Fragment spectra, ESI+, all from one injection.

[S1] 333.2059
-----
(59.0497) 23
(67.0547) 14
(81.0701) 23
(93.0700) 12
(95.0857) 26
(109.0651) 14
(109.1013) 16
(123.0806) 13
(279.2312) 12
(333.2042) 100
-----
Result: No annotation. RT 3.6 min.

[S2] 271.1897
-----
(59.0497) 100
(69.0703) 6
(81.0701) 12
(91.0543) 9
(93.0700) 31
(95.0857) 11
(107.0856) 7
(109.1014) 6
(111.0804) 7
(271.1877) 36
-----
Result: C15H27O4+; most likely C15H26O4 as [M+H]+. No structure assigned. Confidence 0.92. RT 4.0 min.
Assigned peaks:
  m/z 271.1877 precursor
  m/z 111.0804 C7H11O+
  m/z 109.1014 C8H13+
  m/z 107.0856 C8H11+
  m/z 95.0857 C7H11+
  m/z 93.0700 C7H9+
  m/z 91.0543 C7H7+
  m/z 81.0701 C6H9+
  m/z 69.0703 C5H9+
  m/z 59.0497 C3H7O+

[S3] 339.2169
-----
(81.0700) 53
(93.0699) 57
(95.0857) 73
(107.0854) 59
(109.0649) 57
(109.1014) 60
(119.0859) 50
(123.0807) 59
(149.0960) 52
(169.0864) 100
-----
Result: Ion formula C19H31O5+; adduct and structure open. Confidence 1.00. RT 4.0 min.
Assigned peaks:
  m/z 169.0864 C9H13O3+
  m/z 149.0960 C10H13O+
  m/z 119.0859 C9H11+
  m/z 109.1014 C8H13+
  m/z 109.0649 C7H9O+
  m/z 107.0854 C8H11+
  m/z 95.0857 C7H11+
  m/z 93.0699 C7H9+
  m/z 81.0700 C6H9+

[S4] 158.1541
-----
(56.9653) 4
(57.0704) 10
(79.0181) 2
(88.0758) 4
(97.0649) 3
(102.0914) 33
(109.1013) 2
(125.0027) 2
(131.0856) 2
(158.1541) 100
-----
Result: C9H20NO+; most likely C9H19NO as [M+H]+. No structure assigned. Confidence 0.96. RT 4.0 min.
Assigned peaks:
  m/z 158.1541 precursor
  m/z 109.1013 C8H13+
  m/z 102.0914 C5H12NO+
  m/z 88.0758 C4H10NO+
  m/z 57.0704 C4H9+

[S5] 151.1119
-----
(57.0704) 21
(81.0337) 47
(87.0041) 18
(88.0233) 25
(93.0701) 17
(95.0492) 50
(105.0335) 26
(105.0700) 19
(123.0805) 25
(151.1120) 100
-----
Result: Ion formula C10H15O+; adduct and structure open. Confidence 1.00. RT 4.1 min.
Assigned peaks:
  m/z 151.1120 precursor
  m/z 105.0700 C8H9+
  m/z 95.0492 C6H7O+
  m/z 93.0701 C7H9+
  m/z 81.0337 C5H5O+
  m/z 57.0704 C4H9+

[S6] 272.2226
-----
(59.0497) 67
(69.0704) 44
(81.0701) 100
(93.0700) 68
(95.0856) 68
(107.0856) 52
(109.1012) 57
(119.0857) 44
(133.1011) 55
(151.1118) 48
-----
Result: C15H30NO3+; most likely C15H26O3 as [M+NH4]+. No structure assigned. Confidence 0.99. RT 4.1 min.
Assigned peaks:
  m/z 119.0857 C9H11+
  m/z 109.1012 C8H13+
  m/z 107.0856 C8H11+
  m/z 95.0856 C7H11+
  m/z 93.0700 C7H9+
  m/z 81.0701 C6H9+
  m/z 69.0704 C5H9+
  m/z 59.0497 C3H7O+

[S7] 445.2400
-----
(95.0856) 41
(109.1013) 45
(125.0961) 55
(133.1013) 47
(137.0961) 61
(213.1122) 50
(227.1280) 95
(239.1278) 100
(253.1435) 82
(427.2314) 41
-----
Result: Ion formula C22H37O9+; adduct and structure open. Confidence 0.90. RT 4.2 min.
Assigned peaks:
  m/z 427.2314 C22H35O8+
  m/z 253.1435 C14H21O4+
  m/z 239.1278 C13H19O4+
  m/z 227.1280 C12H19O4+
  m/z 213.1122 C11H17O4+
  m/z 137.0961 C9H13O+
  m/z 109.1013 C8H13+
  m/z 95.0856 C7H11+

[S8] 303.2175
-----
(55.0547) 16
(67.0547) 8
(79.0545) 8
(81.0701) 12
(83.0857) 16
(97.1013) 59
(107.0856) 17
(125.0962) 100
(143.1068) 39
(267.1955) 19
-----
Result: C16H31O5+; most likely C16H30O5 as [M+H]+. No structure assigned. Confidence 0.96. RT 4.2 min.
Ranked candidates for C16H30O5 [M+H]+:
  8-(8-hydroxyoctanoyloxy)octanoic acid, O=C(O)CCCCCCCOC(=O)CCCCCCCO 0.10
  other 0.90
Assigned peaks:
  m/z 267.1955 C16H27O3+
  m/z 143.1068 C8H15O2+
  m/z 107.0856 C8H11+
  m/z 97.1013 C7H13+
  m/z 83.0857 C6H11+
  m/z 81.0701 C6H9+
  m/z 79.0545 C6H7+
  m/z 67.0547 C5H7+
  m/z 55.0547 C4H7+

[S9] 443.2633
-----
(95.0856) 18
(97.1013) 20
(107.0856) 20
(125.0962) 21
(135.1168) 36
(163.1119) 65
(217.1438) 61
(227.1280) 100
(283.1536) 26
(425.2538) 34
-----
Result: Ion formula C23H39O8+; adduct and structure open. Confidence 0.98. RT 4.2 min.
Assigned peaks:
  m/z 425.2538 C23H37O7+
  m/z 283.1536 C15H23O5+
  m/z 227.1280 C12H19O4+
  m/z 217.1438 C11H21O4+
  m/z 163.1119 C11H15O+
  m/z 135.1168 C10H15+
  m/z 107.0856 C8H11+
  m/z 97.1013 C7H13+
  m/z 95.0856 C7H11+

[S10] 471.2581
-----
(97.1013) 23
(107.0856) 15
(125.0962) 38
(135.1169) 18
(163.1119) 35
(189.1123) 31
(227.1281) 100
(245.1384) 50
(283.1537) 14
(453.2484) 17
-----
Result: Tentative composition C24H39O9+. Confidence 0.89. RT 4.4 min.
Assigned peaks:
  m/z 453.2484 C24H37O8+
  m/z 283.1537 C15H23O5+
  m/z 245.1384 C12H21O5+
  m/z 227.1281 C12H19O4+
  m/z 189.1123 C9H17O4+
  m/z 163.1119 C11H15O+
  m/z 135.1169 C10H15+
  m/z 107.0856 C8H11+
  m/z 97.1013 C7H13+

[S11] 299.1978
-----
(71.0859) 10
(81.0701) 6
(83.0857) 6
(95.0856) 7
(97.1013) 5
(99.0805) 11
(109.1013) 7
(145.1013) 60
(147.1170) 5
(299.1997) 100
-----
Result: Ion formula C18H28NaO2+; adduct and structure open. Another ion of the same compound would help confirm this. Confidence 0.94. RT 4.6 min.
Assigned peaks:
  m/z 299.1997 precursor
  m/z 147.1170 C11H15+
  m/z 145.1013 C11H13+
  m/z 109.1013 C8H13+
  m/z 99.0805 C6H11O+
  m/z 97.1013 C7H13+
  m/z 95.0856 C7H11+
  m/z 83.0857 C6H11+
  m/z 81.0701 C6H9+
  m/z 71.0859 C5H11+

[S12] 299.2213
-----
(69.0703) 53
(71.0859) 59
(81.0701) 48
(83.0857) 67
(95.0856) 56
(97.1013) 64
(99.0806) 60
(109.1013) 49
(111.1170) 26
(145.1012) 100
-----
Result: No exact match. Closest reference: FA 18:2;O ([M+H]+ 297.2424), shifted by +1.9793 (+O -CH2). Ion C17H31O4+, neutral C17H30O4. The formula is firmer than the structure. RT 4.6 min.
Assigned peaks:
  m/z 145.1012 C11H13+
  m/z 111.1170 C8H15+
  m/z 109.1013 C8H13+
  m/z 99.0806 C6H11O+
  m/z 97.1013 C7H13+
  m/z 95.0856 C7H11+
  m/z 83.0857 C6H11+
  m/z 81.0701 C6H9+
  m/z 71.0859 C5H11+
  m/z 69.0703 C5H9+

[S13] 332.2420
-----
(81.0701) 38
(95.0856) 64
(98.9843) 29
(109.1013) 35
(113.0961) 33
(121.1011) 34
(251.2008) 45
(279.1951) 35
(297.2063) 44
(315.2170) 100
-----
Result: C17H34NO5+; most likely C17H30O5 as [M+NH4]+. No structure assigned. Confidence 0.97. RT 4.6 min.
Assigned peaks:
  m/z 315.2170 C17H31O5+
  m/z 297.2063 C17H29O4+
  m/z 279.1951 C17H27O3+
  m/z 251.2008 C16H27O2+
  m/z 113.0961 C7H13O+
  m/z 109.1013 C8H13+
  m/z 95.0856 C7H11+
  m/z 81.0701 C6H9+

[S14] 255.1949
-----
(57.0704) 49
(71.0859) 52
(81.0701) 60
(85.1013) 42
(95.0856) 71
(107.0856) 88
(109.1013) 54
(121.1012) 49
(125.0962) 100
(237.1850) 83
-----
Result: Level 3: related to the [M+H-H2O]+ ion of 8-hydroxy-8-(3-octyloxiran-2-yl)octanoic acid, CCCCCCCCC1OC1C(O)CCCCCCC(=O)O, with -C3H6 (-42.0470 Da). That gives C15H27O3+. The link is tentative. RT 4.6 min.
Assigned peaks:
  m/z 237.1850 C15H25O2+
  m/z 109.1013 C8H13+
  m/z 107.0856 C8H11+
  m/z 95.0856 C7H11+
  m/z 85.1013 C6H13+
  m/z 81.0701 C6H9+
  m/z 71.0859 C5H11+
  m/z 57.0704 C4H9+

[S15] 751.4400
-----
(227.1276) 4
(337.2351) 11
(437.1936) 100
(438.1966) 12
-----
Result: Unknown. RT 4.8 min.

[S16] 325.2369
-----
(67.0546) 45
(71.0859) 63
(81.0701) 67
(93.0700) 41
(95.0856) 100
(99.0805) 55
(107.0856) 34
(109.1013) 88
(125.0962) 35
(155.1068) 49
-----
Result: Tentative composition C19H33O4+. Confidence 0.81. RT 4.9 min.
Assigned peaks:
  m/z 155.1068 C9H15O2+
  m/z 109.1013 C8H13+
  m/z 107.0856 C8H11+
  m/z 99.0805 C6H11O+
  m/z 95.0856 C7H11+
  m/z 93.0700 C7H9+
  m/z 81.0701 C6H9+
  m/z 71.0859 C5H11+
  m/z 67.0546 C5H7+

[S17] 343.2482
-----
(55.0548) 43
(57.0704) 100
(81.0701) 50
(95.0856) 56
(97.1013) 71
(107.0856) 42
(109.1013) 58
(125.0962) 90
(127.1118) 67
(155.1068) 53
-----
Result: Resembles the [M+H]+ spectrum of FA 18:2;O (m/z 297.2424); the precursor differs by +CH2O2. Likely C19H34O5, observed as [M+H]+. Treat the relationship as a lead only. RT 4.9 min.
Assigned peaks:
  m/z 155.1068 C9H15O2+
  m/z 109.1013 C8H13+
  m/z 107.0856 C8H11+
  m/z 97.1013 C7H13+
  m/z 95.0856 C7H11+
  m/z 81.0701 C6H9+
  m/z 57.0704 C4H9+
  m/z 55.0548 C4H7+

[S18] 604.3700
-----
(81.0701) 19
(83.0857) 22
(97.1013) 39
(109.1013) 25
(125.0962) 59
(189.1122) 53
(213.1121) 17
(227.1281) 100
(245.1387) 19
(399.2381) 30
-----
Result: C30H54NO11+; most likely C30H50O11 as [M+NH4]+. No structure assigned. Class: Glycerolipids. Confidence 0.99. RT 5.0 min.
Assigned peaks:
  m/z 399.2381 C21H35O7+
  m/z 245.1387 C12H21O5+
  m/z 227.1281 C12H19O4+
  m/z 213.1121 C11H17O4+
  m/z 189.1122 C9H17O4+
  m/z 109.1013 C8H13+
  m/z 97.1013 C7H13+
  m/z 83.0857 C6H11+
  m/z 81.0701 C6H9+

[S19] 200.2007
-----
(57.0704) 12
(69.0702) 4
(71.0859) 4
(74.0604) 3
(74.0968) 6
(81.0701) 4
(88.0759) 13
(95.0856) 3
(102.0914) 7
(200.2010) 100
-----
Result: C12H26NO+; most likely C12H25NO as [M+H]+. No structure assigned. Confidence 0.92. RT 5.1 min.
Ranked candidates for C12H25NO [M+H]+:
  Dodecanamide, CCCCCCCCCCCC(N)=O 0.38
  N,N-Dimethyldecanamide, CCCCCCCCCC(=O)N(C)C 0.06
  other 0.56
Assigned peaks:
  m/z 200.2010 precursor
  m/z 102.0914 C5H12NO+
  m/z 95.0856 C7H11+
  m/z 88.0759 C4H10NO+
  m/z 81.0701 C6H9+
  m/z 74.0968 C4H12N+
  m/z 74.0604 C3H8NO+
  m/z 71.0859 C5H11+
  m/z 69.0702 C5H9+
  m/z 57.0704 C4H9+

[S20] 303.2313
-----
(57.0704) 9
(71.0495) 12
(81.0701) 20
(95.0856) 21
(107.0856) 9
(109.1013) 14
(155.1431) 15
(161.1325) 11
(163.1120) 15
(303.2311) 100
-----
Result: Ion formula C20H31O2+; adduct and structure open. Confidence 0.98. RT 5.1 min.
Assigned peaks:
  m/z 303.2311 precursor
  m/z 163.1120 C11H15O+
  m/z 161.1325 C12H17+
  m/z 155.1431 C10H19O+
  m/z 109.1013 C8H13+
  m/z 107.0856 C8H11+
  m/z 95.0856 C7H11+
  m/z 81.0701 C6H9+
  m/z 71.0495 C4H7O+
  m/z 57.0704 C4H9+

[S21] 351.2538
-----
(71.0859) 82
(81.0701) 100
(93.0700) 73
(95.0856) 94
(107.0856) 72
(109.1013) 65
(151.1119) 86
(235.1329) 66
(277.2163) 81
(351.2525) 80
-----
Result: Ion formula C21H35O4+; adduct and structure open. Confidence 1.00. RT 5.1 min.
Assigned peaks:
  m/z 351.2525 precursor
  m/z 277.2163 C18H29O2+
  m/z 235.1329 C14H19O3+
  m/z 151.1119 C10H15O+
  m/z 109.1013 C8H13+
  m/z 107.0856 C8H11+
  m/z 95.0856 C7H11+
  m/z 93.0700 C7H9+
  m/z 81.0701 C6H9+
  m/z 71.0859 C5H11+

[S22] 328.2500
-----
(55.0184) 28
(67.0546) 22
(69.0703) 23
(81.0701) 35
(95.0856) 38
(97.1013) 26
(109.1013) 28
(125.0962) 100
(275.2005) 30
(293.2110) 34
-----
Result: C18H34NO4+; most likely C18H30O4 as [M+NH4]+. No structure assigned. Confidence 0.97. RT 5.2 min.
Assigned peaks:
  m/z 293.2110 C18H29O3+
  m/z 275.2005 C18H27O2+
  m/z 109.1013 C8H13+
  m/z 97.1013 C7H13+
  m/z 95.0856 C7H11+
  m/z 81.0701 C6H9+
  m/z 69.0703 C5H9+
  m/z 67.0546 C5H7+
  m/z 55.0184 C3H3O+

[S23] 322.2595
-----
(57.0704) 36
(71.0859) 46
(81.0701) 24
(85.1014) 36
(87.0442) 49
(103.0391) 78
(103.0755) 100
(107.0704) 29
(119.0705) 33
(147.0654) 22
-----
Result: C16H36NO5+; most likely C16H32O5 as [M+NH4]+. No structure assigned. Confidence 0.97. RT 5.2 min.
Assigned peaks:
  m/z 147.0654 C6H11O4+
  m/z 119.0705 C5H11O3+
  m/z 107.0704 C4H11O3+
  m/z 103.0755 C5H11O2+
  m/z 103.0391 C4H7O3+
  m/z 87.0442 C4H7O2+
  m/z 85.1014 C6H13+
  m/z 81.0701 C6H9+
  m/z 71.0859 C5H11+
  m/z 57.0704 C4H9+

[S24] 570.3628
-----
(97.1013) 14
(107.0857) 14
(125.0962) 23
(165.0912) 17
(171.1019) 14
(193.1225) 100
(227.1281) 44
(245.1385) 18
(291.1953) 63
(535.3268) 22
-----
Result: Ion formula C28H53NNaO9+; adduct and structure open. Another ion of the same compound would help confirm this. Confidence 0.93. RT 5.3 min.
Assigned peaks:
  m/z 291.1953 C18H27O3+
  m/z 245.1385 C12H21O5+
  m/z 227.1281 C12H19O4+
  m/z 193.1225 C12H17O2+
  m/z 171.1019 C9H15O3+
  m/z 165.0912 C10H13O2+
  m/z 107.0857 C8H11+
  m/z 97.1013 C7H13+

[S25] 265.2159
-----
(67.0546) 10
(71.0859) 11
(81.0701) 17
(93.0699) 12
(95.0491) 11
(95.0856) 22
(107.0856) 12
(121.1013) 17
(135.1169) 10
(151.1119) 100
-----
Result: Ion formula C17H29O2+; adduct and structure open. Confidence 0.99. RT 5.3 min.
Assigned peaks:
  m/z 151.1119 C10H15O+
  m/z 135.1169 C10H15+
  m/z 107.0856 C8H11+
  m/z 95.0856 C7H11+
  m/z 95.0491 C6H7O+
  m/z 93.0699 C7H9+
  m/z 81.0701 C6H9+
  m/z 71.0859 C5H11+
  m/z 67.0546 C5H7+

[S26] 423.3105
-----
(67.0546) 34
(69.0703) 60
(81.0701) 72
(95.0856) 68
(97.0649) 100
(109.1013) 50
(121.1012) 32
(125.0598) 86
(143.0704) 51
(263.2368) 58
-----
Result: Ion formula C25H43O5+; adduct and structure open. Confidence 0.99. RT 5.3 min.
Assigned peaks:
  m/z 263.2368 C18H31O+
  m/z 143.0704 C7H11O3+
  m/z 125.0598 C7H9O2+
  m/z 109.1013 C8H13+
  m/z 97.0649 C6H9O+
  m/z 95.0856 C7H11+
  m/z 81.0701 C6H9+
  m/z 69.0703 C5H9+
  m/z 67.0546 C5H7+

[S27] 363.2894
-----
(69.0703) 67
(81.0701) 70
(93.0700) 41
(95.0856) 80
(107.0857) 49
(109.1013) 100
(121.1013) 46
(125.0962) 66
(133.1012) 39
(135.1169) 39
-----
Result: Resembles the [M+H]+ spectrum of FA 20:4 (m/z 305.2475); the precursor differs by +C3H6O. Likely C23H38O3, observed as [M+H]+. The formula is firmer than the structure. RT 5.4 min.
Assigned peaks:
  m/z 135.1169 C10H15+
  m/z 109.1013 C8H13+
  m/z 107.0857 C8H11+
  m/z 95.0856 C7H11+
  m/z 93.0700 C7H9+
  m/z 81.0701 C6H9+
  m/z 69.0703 C5H9+

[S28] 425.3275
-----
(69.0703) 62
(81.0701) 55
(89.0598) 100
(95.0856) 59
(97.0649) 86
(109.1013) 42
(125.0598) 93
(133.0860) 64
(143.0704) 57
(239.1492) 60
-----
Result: Formula only (level 4): C25H44O5, [M+H]+. RT 5.5 min.
Assigned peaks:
  m/z 143.0704 C7H11O3+
  m/z 125.0598 C7H9O2+
  m/z 109.1013 C8H13+
  m/z 97.0649 C6H9O+
  m/z 95.0856 C7H11+
  m/z 81.0701 C6H9+
  m/z 69.0703 C5H9+

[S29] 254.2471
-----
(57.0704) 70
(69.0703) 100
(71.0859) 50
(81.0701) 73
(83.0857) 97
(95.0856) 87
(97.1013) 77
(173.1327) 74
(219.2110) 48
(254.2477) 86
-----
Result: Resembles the [M+H-H2O]+ spectrum of 16-hydroxypalmitic acid (O=C(O)CCCCCCCCCCCCCCCO, m/z 255.2319); the precursor differs by +HN -O. That gives C16H32NO+. Reads as O replaced by NH (such as acid to amide). The formula is firmer than the structure. RT 5.5 min.
Assigned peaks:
  m/z 254.2477 precursor
  m/z 219.2110 C16H27+
  m/z 97.1013 C7H13+
  m/z 95.0856 C7H11+
  m/z 83.0857 C6H11+
  m/z 81.0701 C6H9+
  m/z 71.0859 C5H11+
  m/z 69.0703 C5H9+
  m/z 57.0704 C4H9+

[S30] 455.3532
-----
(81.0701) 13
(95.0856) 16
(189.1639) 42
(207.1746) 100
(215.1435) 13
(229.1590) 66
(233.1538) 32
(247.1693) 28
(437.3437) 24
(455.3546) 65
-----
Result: Ion formula C30H47O3+; adduct and structure open. Class: Prenol lipids. Confidence 1.00. RT 5.6 min.
Assigned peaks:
  m/z 455.3546 precursor
  m/z 437.3437 C30H45O2+
  m/z 247.1693 C16H23O2+
  m/z 233.1538 C15H21O2+
  m/z 229.1590 C16H21O+
  m/z 215.1435 C15H19O+
  m/z 207.1746 C14H23O+
  m/z 189.1639 C14H21+
  m/z 95.0856 C7H11+
  m/z 81.0701 C6H9+

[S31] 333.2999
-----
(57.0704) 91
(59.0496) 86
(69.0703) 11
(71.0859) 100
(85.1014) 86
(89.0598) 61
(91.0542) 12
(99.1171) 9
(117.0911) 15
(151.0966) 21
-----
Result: C19H41O4+; most likely C19H40O4 as [M+H]+. No structure assigned. Confidence 0.97. RT 5.6 min.
Assigned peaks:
  m/z 151.0966 C6H15O4+
  m/z 117.0911 C6H13O2+
  m/z 99.1171 C7H15+
  m/z 91.0542 C7H7+
  m/z 85.1014 C6H13+
  m/z 71.0859 C5H11+
  m/z 69.0703 C5H9+
  m/z 59.0496 C3H7O+
  m/z 57.0704 C4H9+

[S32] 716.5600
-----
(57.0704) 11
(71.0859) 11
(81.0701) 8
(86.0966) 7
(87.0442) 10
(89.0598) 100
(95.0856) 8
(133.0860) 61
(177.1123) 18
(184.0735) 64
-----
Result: Level 3: PC O-32:2 | C40H78NO7P | [M+H]+. RT 5.6 min.
Assigned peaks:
  m/z 184.0735 C5H15NO4P+
  m/z 95.0856 C7H11+
  m/z 87.0442 C4H7O2+
  m/z 86.0966 C5H12N+
  m/z 81.0701 C6H9+
  m/z 71.0859 C5H11+
  m/z 57.0704 C4H9+

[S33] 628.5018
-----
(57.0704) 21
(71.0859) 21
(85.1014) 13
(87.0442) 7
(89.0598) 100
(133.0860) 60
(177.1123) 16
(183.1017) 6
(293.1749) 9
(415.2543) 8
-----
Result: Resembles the [M+NH4]+ spectrum of Polidocanol (CCCCCCCCCCCCOCCOCCOCCOCCOCCOCCOCCOCCOCCO, m/z 600.4681); the precursor differs by +C2H4. That gives C32H66O10 ([M+NH4]+). The formula is firmer than the structure. RT 5.7 min.
Assigned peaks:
  m/z 415.2543 C18H39O10+
  m/z 177.1123 C8H17O4+
  m/z 89.0598 C4H9O2+
  m/z 87.0442 C4H7O2+
  m/z 85.1014 C6H13+
  m/z 71.0859 C5H11+
  m/z 57.0704 C4H9+

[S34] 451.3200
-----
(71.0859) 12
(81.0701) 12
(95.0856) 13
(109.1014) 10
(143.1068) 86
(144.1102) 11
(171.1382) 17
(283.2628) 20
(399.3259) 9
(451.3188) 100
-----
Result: The ion is best explained as C30H43O3+. RT 5.8 min.
Assigned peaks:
  m/z 451.3188 precursor
  m/z 283.2628 C18H35O2+
  m/z 171.1382 C10H19O2+
  m/z 143.1068 C8H15O2+
  m/z 109.1014 C8H13+
  m/z 95.0856 C7H11+
  m/z 81.0701 C6H9+
  m/z 71.0859 C5H11+

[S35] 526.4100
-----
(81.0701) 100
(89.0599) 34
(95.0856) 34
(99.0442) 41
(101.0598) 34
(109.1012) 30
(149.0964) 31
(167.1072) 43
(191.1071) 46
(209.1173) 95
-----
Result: Tentative composition C30H56NO6+. Confidence 0.78. RT 5.8 min.
Assigned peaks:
  m/z 209.1173 C12H17O3+
  m/z 191.1071 C12H15O2+
  m/z 167.1072 C10H15O2+
  m/z 149.0964 C10H13O+
  m/z 109.1012 C8H13+
  m/z 101.0598 C5H9O2+
  m/z 99.0442 C5H7O2+
  m/z 95.0856 C7H11+
  m/z 81.0701 C6H9+

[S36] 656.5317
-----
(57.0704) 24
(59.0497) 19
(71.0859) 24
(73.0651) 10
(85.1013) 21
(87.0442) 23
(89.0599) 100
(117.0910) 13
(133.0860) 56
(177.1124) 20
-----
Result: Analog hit: Polidocanol | CCCCCCCCCCCCOCCOCCOCCOCCOCCOCCOCCOCCOCCO | [M+NH4]+ | delta +56.0626 | +C4H8. So [M+NH4]+ of C34H70O10. The scaffold is a hypothesis. RT 5.9 min.
Assigned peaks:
  m/z 117.0910 C6H13O2+
  m/z 87.0442 C4H7O2+
  m/z 85.1013 C6H13+
  m/z 73.0651 C4H9O+
  m/z 71.0859 C5H11+
  m/z 57.0704 C4H9+

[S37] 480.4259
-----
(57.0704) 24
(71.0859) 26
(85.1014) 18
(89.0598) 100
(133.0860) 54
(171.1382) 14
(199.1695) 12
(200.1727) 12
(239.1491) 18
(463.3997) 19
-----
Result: C26H58NO6+; most likely C26H54O6 as [M+NH4]+. No structure assigned. Class: Organooxygen compounds. Confidence 0.98. RT 6.0 min.
Ranked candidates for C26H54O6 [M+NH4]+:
  2-[2-[2-[2-(2-hexadecoxyethoxy)ethoxy]ethoxy]ethoxy]ethanol, CCCCCCCCCCCCCCCCOCCOCCOCCOCCOCCO 0.48
  other 0.52
Assigned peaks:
  m/z 463.3997 C26H55O6+
  m/z 239.1491 C10H23O6+
  m/z 199.1695 C12H23O2+
  m/z 171.1382 C10H19O2+
  m/z 85.1014 C6H13+
  m/z 71.0859 C5H11+
  m/z 57.0704 C4H9+

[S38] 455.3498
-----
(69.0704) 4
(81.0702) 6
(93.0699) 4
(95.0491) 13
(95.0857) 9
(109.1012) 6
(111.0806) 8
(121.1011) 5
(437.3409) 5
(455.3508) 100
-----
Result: Ion formula C30H47O3+; adduct and structure open. Another ion of the same compound would help confirm this. Confidence 0.92. RT 6.0 min.
Assigned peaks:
  m/z 455.3508 precursor
  m/z 437.3409 C30H45O2+
  m/z 111.0806 C7H11O+
  m/z 109.1012 C8H13+
  m/z 95.0857 C7H11+
  m/z 95.0491 C6H7O+
  m/z 93.0699 C7H9+
  m/z 81.0702 C6H9+
  m/z 69.0704 C5H9+

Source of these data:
Species: Homo sapiens
Mass spectrometer: Q Exactive
Clinical group: healthy
Method: C18 positive ESI, Q Exactive
Material: arm skin
Extract: ethanol-water (9:1)
Data set: Amerindians UrbanizationGradient
Keywords: feces, urine, skin, urban
